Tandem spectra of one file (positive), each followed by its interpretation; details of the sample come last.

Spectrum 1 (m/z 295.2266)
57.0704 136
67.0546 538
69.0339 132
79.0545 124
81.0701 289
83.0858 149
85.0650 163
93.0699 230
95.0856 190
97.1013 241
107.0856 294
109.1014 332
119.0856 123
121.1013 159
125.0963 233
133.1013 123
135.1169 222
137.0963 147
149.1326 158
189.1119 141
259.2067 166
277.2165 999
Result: Composition C18H31O3+; not identified further. Eluted at 10.4 min.
Peak assignments: 57.0704 C4H9+; 67.0546 C5H7+; 69.0339 C4H5O+; 79.0545 C6H7+; 81.0701 C6H9+; 83.0858 C6H11+; 85.0650 C5H9O+; 93.0699 C7H9+; 95.0856 C7H11+; 97.1013 C7H13+; 107.0856 C8H11+; 109.1014 C8H13+; 119.0856 C9H11+; 121.1013 C9H13+; 125.0963 C8H13O+; 133.1013 C10H13+; 135.1169 C10H15+; 137.0963 C9H13O+; 149.1326 C11H17+; 259.2067 C18H27O+; 277.2165 C18H29O2+

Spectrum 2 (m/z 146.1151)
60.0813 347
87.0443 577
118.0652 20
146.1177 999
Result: Composition C7H16NO2+; not identified further. Eluted at 10.4 min.
Peak assignments: 60.0813 C3H10N+; 87.0443 C4H7O2+; 146.1177 C7H16NO2+ (precursor)

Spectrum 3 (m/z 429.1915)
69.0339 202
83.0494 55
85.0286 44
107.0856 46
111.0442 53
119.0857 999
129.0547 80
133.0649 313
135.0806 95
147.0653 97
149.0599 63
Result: Composition C24H29O7+; not identified further. Eluted at 10.4 min.
Peak assignments: 69.0339 C4H5O+; 83.0494 C5H7O+; 85.0286 C4H5O2+; 107.0856 C8H11+; 111.0442 C6H7O2+; 119.0857 C9H11+; 129.0547 C6H9O3+; 133.0649 C9H9O+; 135.0806 C9H11O+; 147.0653 C6H11O4+; 149.0599 C9H9O2+

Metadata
Source given for the study: 818|Bacteroides thetaiotaomicron
Mass spectrometer: Q Exactive
This injection: extract: C18 SPE, methanol-water (1:1); method: C18 reverse phase, positive mode, Q Exactive; treatment: Beef extract; time: 0 h; medium: PSB
Data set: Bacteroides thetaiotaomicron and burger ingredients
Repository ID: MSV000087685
